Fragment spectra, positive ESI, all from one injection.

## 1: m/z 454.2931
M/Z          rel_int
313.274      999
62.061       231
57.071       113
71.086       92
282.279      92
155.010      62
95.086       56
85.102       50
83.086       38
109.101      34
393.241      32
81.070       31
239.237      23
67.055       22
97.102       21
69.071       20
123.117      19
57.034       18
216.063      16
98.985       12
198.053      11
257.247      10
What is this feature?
Lipid: LPE 16:0 (C21H44NO7P, [M+H]+). Retention 370 s.
Assigned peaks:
  57.071 C4H9+
  62.061 C2H8NO+
  71.086 C5H11+
  85.102 C6H13+
  95.086 C7H11+
  155.010 C3H8O5P+
  282.279 C18H36NO+ loss of C3H9O6P
  313.274 C19H37O3+ loss of C2H8NO4P

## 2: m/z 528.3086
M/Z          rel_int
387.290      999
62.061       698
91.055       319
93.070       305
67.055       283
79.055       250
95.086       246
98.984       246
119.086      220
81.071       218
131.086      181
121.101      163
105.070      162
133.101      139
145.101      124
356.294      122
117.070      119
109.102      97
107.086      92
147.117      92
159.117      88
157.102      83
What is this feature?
LPE 22:5, C27H46NO7P, [M+H]+; lysophosphatidylethanolamine by its class-specific fragments. Double-bond position and branching are not determined. Retention 368 s.
Assigned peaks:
  62.061 C2H8NO+
  67.055 C5H7+
  79.055 C6H7+
  81.071 C6H9+
  91.055 C7H7+
  93.070 C7H9+
  95.086 C7H11+
  98.984 H4O4P+
  105.070 C8H9+
  107.086 C8H11+
  109.102 C8H13+
  117.070 C9H9+
  119.086 C9H11+
  121.101 C9H13+
  131.086 C10H11+
  133.101 C10H13+
  145.101 C11H13+
  147.117 C11H15+
  157.102 C12H13+
  159.117 C12H15+
  387.290 C25H39O3+ loss of C2H8NO4P

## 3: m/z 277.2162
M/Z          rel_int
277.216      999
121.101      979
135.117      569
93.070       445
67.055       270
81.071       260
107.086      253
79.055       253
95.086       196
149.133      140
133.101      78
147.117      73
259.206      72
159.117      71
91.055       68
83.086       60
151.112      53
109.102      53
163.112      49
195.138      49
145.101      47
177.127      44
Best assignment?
Composition C18H29O2+; not identified further. Likely class: Fatty Acyls. (p = 1.00). Retention 373 s.
Assigned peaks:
  67.055 C5H7+
  79.055 C6H7+ loss of C12H22O2
  81.071 C6H9+ loss of C12H20O2
  83.086 C6H11+ loss of C12H18O2
  91.055 C7H7+ loss of C11H22O2
  93.070 C7H9+ loss of C11H20O2
  95.086 C7H11+ loss of C11H18O2
  107.086 C8H11+ loss of C10H18O2
  109.102 C8H13+ loss of C10H16O2
  121.101 C9H13+ loss of C9H16O2
  133.101 C10H13+ loss of C8H16O2
  135.117 C10H15+ loss of C8H14O2
  145.101 C11H13+ loss of C7H16O2
  147.117 C11H15+ loss of C7H14O2
  149.133 C11H17+ loss of C7H12O2
  151.112 C10H15O+ loss of C8H14O
  159.117 C12H15+ loss of C6H14O2
  163.112 C11H15O+ loss of C7H14O
  177.127 C12H17O+ loss of C6H12O
  195.138 C12H19O2+ loss of C6H10
  259.206 C18H27O+ loss of H2O
  277.216 C18H29O2+ precursor

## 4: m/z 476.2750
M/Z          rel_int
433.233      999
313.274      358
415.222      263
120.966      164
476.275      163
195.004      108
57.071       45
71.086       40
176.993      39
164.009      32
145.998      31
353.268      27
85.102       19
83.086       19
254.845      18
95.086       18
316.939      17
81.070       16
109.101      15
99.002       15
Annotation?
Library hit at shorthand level: LPE 16:0 | C21H44NO7P | [M+Na]+. The spectrum gives chain length, not branching or attachment site. Class: lysophosphatidylethanolamine. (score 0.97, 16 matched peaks). Retention 371 s.
Assigned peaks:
  57.071 C4H9+
  71.086 C5H11+
  81.070 C6H9+
  83.086 C6H11+
  85.102 C6H13+
  95.086 C7H11+
  109.101 C8H13+
  145.998 C2H6NNaO3P+
  164.009 C2H8NNaO4P+
  176.993 C3H7NaO5P+
  195.004 C3H9NaO6P+
  313.274 C19H37O3+ loss of C2H7NNaO4P
  353.268 C19H38NaO4+ loss of C2H6NO3P
  433.233 C19H39NaO7P+ loss of C2H5N
  476.275 C21H44NNaO7P+ precursor

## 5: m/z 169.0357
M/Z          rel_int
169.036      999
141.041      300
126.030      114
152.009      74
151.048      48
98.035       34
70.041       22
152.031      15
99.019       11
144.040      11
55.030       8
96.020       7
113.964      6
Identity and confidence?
[M+H]+ of Uric acid (C5H4N4O3); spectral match. O=c1[nH]c(=O)c2[nH]c(=O)[nH]c2[nH]1 Stereochemistry is not determined. (Organoheterocyclic compounds > Imidazopyrimidines). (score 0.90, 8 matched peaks). Retention 26 s.
Assigned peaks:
  96.020 C3H2N3O+ loss of C2H3NO2
  98.035 C3H4N3O+ loss of C2HNO2
  99.019 C3H3N2O2+ loss of C2H2N2O
  126.030 C4H4N3O2+ loss of HNCO
  141.041 C4H5N4O2+ loss of CO
  169.036 C5H5N4O3+ precursor

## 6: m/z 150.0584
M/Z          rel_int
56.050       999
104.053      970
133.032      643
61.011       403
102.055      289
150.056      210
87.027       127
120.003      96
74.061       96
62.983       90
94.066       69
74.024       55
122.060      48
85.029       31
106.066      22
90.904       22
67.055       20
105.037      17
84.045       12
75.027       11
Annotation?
Methionine, C5H11NO2S, [M+H]+, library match (level 2). SMILES CSCCC(N)C(=O)O. Class: Organic acids and derivatives > Carboxylic acids and derivatives. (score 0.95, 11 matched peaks). Retention 21 s.
Assigned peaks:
  56.050 C3H6N+ loss of C2H6O2S
  61.011 C2H5S+ loss of C3H7NO2
  74.024 C2H4NO2+ loss of C3H8S
  74.061 C3H8NO+ loss of C2H4OS
  84.045 C4H6NO+ loss of CH6OS
  85.029 C4H5O2+ loss of CH7NS
  87.027 C4H7S+ loss of CH5NO2
  102.055 C4H8NO2+ loss of CH4S
  104.053 C4H10NS+ loss of CH2O2
  105.037 C4H9OS+ loss of CH3NO
  133.032 C5H9O2S+ loss of NH3

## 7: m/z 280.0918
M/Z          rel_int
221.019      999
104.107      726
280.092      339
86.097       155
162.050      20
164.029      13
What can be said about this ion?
C8H20NO6P, seen as [M+Na]+; assigned to Glycero-3-phosphocholine, C[N+](C)(C)CCOP(=O)([O-])OCC(O)CO. Likely class: Glycerophospholipids. (p = 0.98). Retention 17 s.
Assigned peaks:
  86.097 C5H12N+ loss of C3H8NaO6P
  104.107 C5H14NO+ choline
  221.019 C5H11NaO6P+ (*CCOP(=O)([O-])OCC(O)CO)
  280.092 C8H20NNaO6P+ precursor
Possible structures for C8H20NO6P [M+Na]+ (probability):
  98% Glycero-3-phosphocholine, C[N+](C)(C)CCOP(=O)([O-])OCC(O)CO
  2% not listed

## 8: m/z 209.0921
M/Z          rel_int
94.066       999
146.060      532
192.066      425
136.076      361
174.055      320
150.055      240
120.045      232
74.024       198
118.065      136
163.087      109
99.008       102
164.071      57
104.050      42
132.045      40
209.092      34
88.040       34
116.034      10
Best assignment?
Level 2: Kynurenine | C10H12N2O3 | [M+H]+ | c1cccc(C(=O)CC(N)C(=O)O)c1N. Belongs to Organooxygen compounds. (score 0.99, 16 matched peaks). Retention 32 s.
Assigned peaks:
  74.024 C2H4NO2+ loss of C8H9NO
  88.040 C3H6NO2+ loss of C7H7NO
  94.066 C6H8N+ (*c1ccccc1N)
  99.008 C4H3O3+ loss of C6H10N2
  104.050 C7H6N+ loss of C3H7NO3
  116.034 C4H6NO3+ (*C(=O)CC(N)C(=O)O)
  118.065 C8H8N+ loss of C2H5NO3
  120.045 C7H6NO+ (*C(=O)c1ccccc1N)
  132.045 C8H6NO+ loss of C2H7NO2
  136.076 C8H10NO+ (*CC(=O)c1ccccc1N)
  146.060 C9H8NO+ loss of CH5NO2
  150.055 C8H8NO2+ loss of C2H5NO
  163.087 C9H11N2O+ loss of CH2O2
  164.071 C9H10NO2+ loss of CH3NO
  174.055 C10H8NO2+ loss of H2O + NH3
  192.066 C10H10NO3+ loss of NH3
  209.092 C10H13N2O3+ precursor

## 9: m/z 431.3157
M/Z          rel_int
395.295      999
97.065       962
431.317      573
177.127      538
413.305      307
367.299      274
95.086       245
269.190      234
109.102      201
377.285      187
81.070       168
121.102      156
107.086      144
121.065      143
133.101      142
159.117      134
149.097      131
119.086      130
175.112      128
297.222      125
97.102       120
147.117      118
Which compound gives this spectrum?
C27H42O4, seen as [M+H]+; assigned to CC(CCCC(C)C1CCC2C3C(O)CC4=CC(=O)CCC4(C)C3CCC12C)C(=O)O. Likely class: Steroids and steroid derivatives. (p = 0.95). Retention 374 s.
Assigned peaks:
  81.070 C6H9+
  95.086 C7H11+
  97.065 C6H9O+
  97.102 C7H13+
  107.086 C8H11+
  109.102 C8H13+
  119.086 C9H11+
  121.065 C8H9O+
  121.102 C9H13+
  133.101 C10H13+
  147.117 C11H15+
  149.097 C10H13O+
  159.117 C12H15+
  175.112 C12H15O+
  177.127 C12H17O+
  269.190 C19H25O+ loss of C8H18O3
  297.222 C21H29O+ loss of C6H14O3
  367.299 C26H39O+ loss of CH2O2 + H2O
  377.285 C27H37O+ loss of 3 H2O
  395.295 C27H39O2+ loss of 2 H2O
  413.305 C27H41O3+ loss of H2O
  431.317 C27H43O4+ precursor
Possible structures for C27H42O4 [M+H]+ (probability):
  95% CC(CCCC(C)C1CCC2C3C(O)CC4=CC(=O)CCC4(C)C3CCC12C)C(=O)O
  5% not listed

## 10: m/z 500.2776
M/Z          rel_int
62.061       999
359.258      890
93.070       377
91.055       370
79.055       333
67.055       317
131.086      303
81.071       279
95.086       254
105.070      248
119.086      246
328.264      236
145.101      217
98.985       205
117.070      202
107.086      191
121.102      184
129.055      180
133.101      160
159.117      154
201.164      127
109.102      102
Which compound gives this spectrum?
lysophosphatidylethanolamine; LPE 20:5; C25H42NO7P; [M+H]+. Double-bond position and branching are not determined. Retention 343 s.
Assigned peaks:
  62.061 C2H8NO+
  67.055 C5H7+
  79.055 C6H7+
  81.071 C6H9+
  91.055 C7H7+
  93.070 C7H9+
  95.086 C7H11+
  98.985 H4O4P+
  105.070 C8H9+
  107.086 C8H11+
  109.102 C8H13+
  117.070 C9H9+
  119.086 C9H11+
  121.102 C9H13+
  129.055 C6H9O3+
  131.086 C10H11+
  133.101 C10H13+
  145.101 C11H13+
  159.117 C12H15+
  201.164 C15H21+
  328.264 C22H34NO+ loss of C3H9O6P
  359.258 C23H35O3+ loss of C2H8NO4P

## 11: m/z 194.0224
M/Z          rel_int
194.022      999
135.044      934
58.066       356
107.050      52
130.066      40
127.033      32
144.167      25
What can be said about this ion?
Not annotated. Retention 23 s.

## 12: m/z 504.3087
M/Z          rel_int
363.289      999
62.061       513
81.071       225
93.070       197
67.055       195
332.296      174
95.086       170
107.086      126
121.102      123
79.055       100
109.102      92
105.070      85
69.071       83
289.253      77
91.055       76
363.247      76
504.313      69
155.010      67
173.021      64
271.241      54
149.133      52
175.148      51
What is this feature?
Fragments are those of a lysophosphatidylethanolamine. Mass fits LPE 20:3, C25H46NO7P, as [M+H]+. Double-bond position and branching are not determined. Retention 373 s.
Assigned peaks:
  62.061 C2H8NO+
  67.055 C5H7+
  69.071 C5H9+
  79.055 C6H7+
  81.071 C6H9+
  91.055 C7H7+
  93.070 C7H9+
  95.086 C7H11+
  105.070 C8H9+
  107.086 C8H11+
  109.102 C8H13+
  121.102 C9H13+
  149.133 C11H17+
  155.010 C3H8O5P+
  173.021 C3H10O6P+
  175.148 C13H19+
  289.253 C20H33O+
  332.296 C22H38NO+ loss of C3H9O6P
  363.289 C23H39O3+ loss of C2H8NO4P
  504.313 C25H47NO7P+ precursor

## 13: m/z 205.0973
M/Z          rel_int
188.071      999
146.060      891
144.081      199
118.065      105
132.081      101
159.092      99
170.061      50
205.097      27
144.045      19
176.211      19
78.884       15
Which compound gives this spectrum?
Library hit: Tryptophan; C11H12N2O2; [M+H]+; NC(Cc1c[nH]c2ccccc12)C(=O)O. The isomer O=C(O)CNCc1c[nH]c2ccccc12 fits about as well. Compound class: Organoheterocyclic compounds / Indoles and derivatives. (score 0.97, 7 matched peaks). Retention 72 s.
Assigned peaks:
  118.065 C8H8N+ loss of C3H5NO2
  132.081 C9H10N+ loss of C2H3NO2
  144.081 C10H10N+ loss of CH3NO2
  146.060 C9H8NO+ loss of C2H5NO
  159.092 C10H11N2+ loss of CH2O2
  170.061 C11H8NO+ loss of H2O + NH3
  188.071 C11H10NO2+ loss of NH3
  205.097 C11H13N2O2+ precursor

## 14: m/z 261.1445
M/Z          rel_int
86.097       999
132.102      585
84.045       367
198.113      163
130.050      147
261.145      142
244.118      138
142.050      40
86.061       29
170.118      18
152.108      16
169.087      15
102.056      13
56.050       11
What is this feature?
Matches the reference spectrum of gamma-Glutamylleucine. Formula C11H20N2O5, ion [M+H]+, structure CC(C)CC(NC(=O)CCC(N)C(=O)O)C(=O)O. Stereochemistry is not determined. Class: Organic acids and derivatives > Carboxylic acids and derivatives. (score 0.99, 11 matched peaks). Retention 59 s.
Assigned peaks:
  56.050 C3H6N+
  84.045 C4H6NO+ loss of C7H15NO4
  86.061 C4H8NO+ loss of C7H13NO4
  86.097 C5H12N+ loss of C6H9NO5
  102.056 C4H8NO2+ loss of C7H13NO3
  130.050 C5H8NO3+ loss of C6H13NO2
  132.102 C6H14NO2+ loss of C5H7NO3
  142.050 C6H8NO3+ loss of C5H13NO2
  152.108 C9H14NO+ loss of C2H7NO4
  169.087 C9H13O3+ loss of C2H8N2O2
  170.118 C9H16NO2+ loss of C2H5NO3
  198.113 C10H16NO3+ loss of CH5NO2
  244.118 C11H18NO5+ loss of NH3
  261.145 C11H21N2O5+ precursor

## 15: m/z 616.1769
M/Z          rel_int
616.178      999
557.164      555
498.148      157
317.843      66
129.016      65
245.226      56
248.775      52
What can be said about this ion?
Unassigned. Retention 324 s.

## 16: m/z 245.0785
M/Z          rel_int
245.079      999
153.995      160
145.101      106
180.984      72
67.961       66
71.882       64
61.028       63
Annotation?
No confident match or formula. Retention 301 s.

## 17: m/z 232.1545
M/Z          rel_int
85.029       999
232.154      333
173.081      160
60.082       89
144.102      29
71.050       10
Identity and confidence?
CAR 4:0, C11H22NO4, [M]+ (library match). The spectrum gives chain length, not branching or attachment site. Belongs to acylcarnitine. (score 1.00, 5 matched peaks). Retention 38 s.
Assigned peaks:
  60.082 C3H10N+ loss of C8H12O4
  71.050 C4H7O+ loss of C7H15NO3
  85.029 C4H5O2+ loss of C7H17NO2
  144.102 C7H14NO2+ loss of C4H8O2
  173.081 C8H13O4+ loss of C3H9N
  232.154 C11H22NO4+ precursor

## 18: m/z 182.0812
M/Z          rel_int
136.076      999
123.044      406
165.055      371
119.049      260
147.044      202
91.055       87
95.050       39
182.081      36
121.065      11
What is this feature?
Tyrosine, C9H11NO3, [M+H]+, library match (level 2). SMILES NC(Cc1ccc(O)cc1)C(=O)O. Class: Organic acids and derivatives / Carboxylic acids and derivatives. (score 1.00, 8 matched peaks). Retention 23 s.
Assigned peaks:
  91.055 C7H7+ loss of C2H5NO3
  95.050 C6H7O+ loss of C3H5NO2
  119.049 C8H7O+ loss of CH5NO2
  121.065 C8H9O+ loss of CH3NO2
  123.044 C7H7O2+ loss of C2H5NO
  136.076 C8H10NO+ loss of CH2O2
  147.044 C9H7O2+ loss of H2O + NH3
  165.055 C9H9O3+ loss of NH3
  182.081 C9H12NO3+ precursor

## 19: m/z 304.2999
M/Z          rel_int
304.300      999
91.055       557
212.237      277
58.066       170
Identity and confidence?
Benzododecinium, CCCCCCCCCCCC[N+](C)(C)Cc1ccccc1 or a close isomer (C21H38N, [M]+). Likely class: Benzene and substituted derivatives. (p = 0.97). Retention 372 s.
Assigned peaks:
  58.066 C3H8N+
  91.055 C7H7+
  212.237 C14H30N+ loss of C7H8
  304.300 C21H38N+ precursor
Possible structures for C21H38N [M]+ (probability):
  97% Benzododecinium, CCCCCCCCCCCC[N+](C)(C)Cc1ccccc1
  3% not listed

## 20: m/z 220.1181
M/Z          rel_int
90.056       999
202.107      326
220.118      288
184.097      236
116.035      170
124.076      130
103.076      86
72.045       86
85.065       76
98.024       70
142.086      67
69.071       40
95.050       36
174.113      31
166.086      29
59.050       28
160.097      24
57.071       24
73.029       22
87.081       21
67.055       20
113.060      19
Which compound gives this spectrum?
Neutral formula C9H17NO5 ([M+H]+); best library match pantothenic acid, SMILES C(O)C(C)(C)C(O)C(=O)NCCC(=O)O. No standard was run, so an isomer is possible. (Organic oxygen compounds / Organooxygen compounds). Retention 34 s.
Assigned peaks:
  57.071 C4H9+ loss of C5H9NO5
  59.050 C3H7O+ loss of C6H11NO4
  67.055 C5H7+ loss of C4H11NO5
  69.071 C5H9+ loss of C4H9NO5
  72.045 C3H6NO+ loss of C6H12O4
  73.029 C3H5O2+ loss of C6H13NO3
  85.065 C5H9O+ loss of C4H9NO4
  87.081 C5H11O+ loss of C4H7NO4
  90.056 C3H8NO2+ loss of C6H10O3
  95.050 C6H7O+ loss of C3H11NO4
  98.024 C4H4NO2+ loss of C5H14O3
  103.076 C5H11O2+ (*C(O)C(C)(C)CO)
  113.060 C6H9O2+ loss of C3H9NO3
  116.035 C4H6NO3+ (*C(=O)NCCC(=O)O)
  124.076 C7H10NO+ loss of C2H8O4
  142.086 C7H12NO2+ loss of C2H6O3
  160.097 C7H14NO3+ (*CNC(=O)C(O)C(C)(C)CO)
  166.086 C9H12NO2+ loss of 3 H2O
  174.113 C8H16NO3+ loss of CH2O2
  184.097 C9H14NO3+ loss of 2 H2O
  202.107 C9H16NO4+ loss of H2O
  220.118 C9H18NO5+ precursor

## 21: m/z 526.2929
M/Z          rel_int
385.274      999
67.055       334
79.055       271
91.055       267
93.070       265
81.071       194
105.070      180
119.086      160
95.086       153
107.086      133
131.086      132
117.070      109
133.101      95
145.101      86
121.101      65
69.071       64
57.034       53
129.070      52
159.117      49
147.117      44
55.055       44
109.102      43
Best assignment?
Level 3: LPE 22:6 | C27H44NO7P | [M+H]+. Retention 355 s.
Assigned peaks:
  55.055 C4H7+
  57.034 C3H5O+
  67.055 C5H7+
  69.071 C5H9+
  79.055 C6H7+
  81.071 C6H9+
  91.055 C7H7+
  93.070 C7H9+
  95.086 C7H11+
  105.070 C8H9+
  107.086 C8H11+
  109.102 C8H13+
  117.070 C9H9+
  119.086 C9H11+
  121.101 C9H13+
  129.070 C10H9+
  131.086 C10H11+
  133.101 C10H13+
  145.101 C11H13+
  147.117 C11H15+
  159.117 C12H15+
  385.274 C25H37O3+ loss of C2H8NO4P

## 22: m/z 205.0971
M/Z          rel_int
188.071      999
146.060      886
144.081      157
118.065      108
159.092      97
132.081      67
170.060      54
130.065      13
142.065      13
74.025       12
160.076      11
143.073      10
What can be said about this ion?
C11H12N2O2, seen as [M+H]+. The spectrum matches Tryptophan, NC(Cc1c[nH]c2ccccc12)C(=O)O (MSI level 2). Ambiguous: O=C(O)CNCc1c[nH]c2ccccc12 fits too. (Organoheterocyclic compounds / Indoles and derivatives). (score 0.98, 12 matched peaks). Retention 51 s.
Assigned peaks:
  74.025 C2H4NO2+ loss of C9H9N
  118.065 C8H8N+ loss of C3H5NO2
  130.065 C9H8N+ loss of C2H5NO2
  132.081 C9H10N+ loss of C2H3NO2
  142.065 C10H8N+ loss of CH5NO2
  144.081 C10H10N+ loss of CH3NO2
  146.060 C9H8NO+ loss of C2H5NO
  159.092 C10H11N2+ loss of CH2O2
  160.076 C10H10NO+ loss of CH3NO
  170.060 C11H8NO+ loss of H2O + NH3
  188.071 C11H10NO2+ loss of NH3

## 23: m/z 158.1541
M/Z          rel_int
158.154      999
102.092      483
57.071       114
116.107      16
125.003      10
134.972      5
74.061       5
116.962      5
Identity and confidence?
Likely formula C9H19NO ([M+H]+, ion C9H20NO+). (p = 0.98). Retention 276 s.
Assigned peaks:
  57.071 C4H9+ loss of C5H11NO
  102.092 C5H12NO+ loss of C4H8
  158.154 C9H20NO+ precursor

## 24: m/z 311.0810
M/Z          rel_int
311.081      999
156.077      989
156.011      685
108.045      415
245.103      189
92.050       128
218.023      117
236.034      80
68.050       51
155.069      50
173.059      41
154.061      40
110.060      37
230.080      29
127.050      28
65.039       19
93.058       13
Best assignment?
C12H14N4O4S, seen as [M+H]+. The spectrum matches Sulfadimethoxine, COc1cc(NS(=O)(=O)c2ccc(N)cc2)nc(OC)n1 (MSI level 2). Could also be Sulfadoxine (COc1ncnc(NS(=O)(=O)c2ccc(N)cc2)c1OC). Class: Benzenoids > Benzene and substituted derivatives. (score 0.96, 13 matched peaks). Retention 217 s.
Assigned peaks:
  65.039 C5H5+
  92.050 C6H6N+
  108.045 C6H6NO+
  110.060 C6H8NO+
  127.050 C5H7N2O2+ loss of C7H8N2O2S
  154.061 C6H8N3O2+ loss of C6H7NO2S
  156.011 C6H6NO2S+ loss of C6H9N3O2
  156.077 C6H10N3O2+ loss of C6H5NO2S
  218.023 C6H8N3O4S+ loss of C6H7N
  245.103 C12H13N4O2+ loss of H2O2S
  311.081 C12H15N4O4S+ precursor

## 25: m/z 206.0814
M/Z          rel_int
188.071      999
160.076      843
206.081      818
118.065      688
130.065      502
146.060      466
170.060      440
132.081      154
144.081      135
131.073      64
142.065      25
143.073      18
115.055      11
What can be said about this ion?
C11H11NO3, seen as [M+H]+. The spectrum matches Indolelactic acid, O=C(O)C(O)Cc1c[nH]c2ccccc12 (MSI level 2). Class: Organoheterocyclic compounds / Indoles and derivatives. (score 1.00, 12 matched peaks). Retention 170 s.
Assigned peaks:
  115.055 C9H7+ loss of C2H5NO3
  118.065 C8H8N+ (*c1c[nH]c2ccccc12)
  130.065 C9H8N+ indolylmethyl (quinolinium)
  132.081 C9H10N+ (*Cc1c[nH]c2ccccc12)
  142.065 C10H8N+ loss of CH2O2 + H2O
  144.081 C10H10N+ loss of CH2O3
  146.060 C9H8NO+ loss of C2H4O2
  160.076 C10H10NO+ loss of CH2O2
  170.060 C11H8NO+ loss of 2 H2O
  188.071 C11H10NO2+ loss of H2O
  206.081 C11H12NO3+ precursor

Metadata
Source: Mus musculus
Mass spectrometer: Q Exactive
Study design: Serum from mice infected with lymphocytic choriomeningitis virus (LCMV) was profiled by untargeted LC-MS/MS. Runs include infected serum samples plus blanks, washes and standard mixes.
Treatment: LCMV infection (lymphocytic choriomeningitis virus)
Method: C18 RP UHPLC, Q Exactive, positive mode
Material: blood serum
Extract: 80% methanol
Project: Lab Serum Samples 11122019
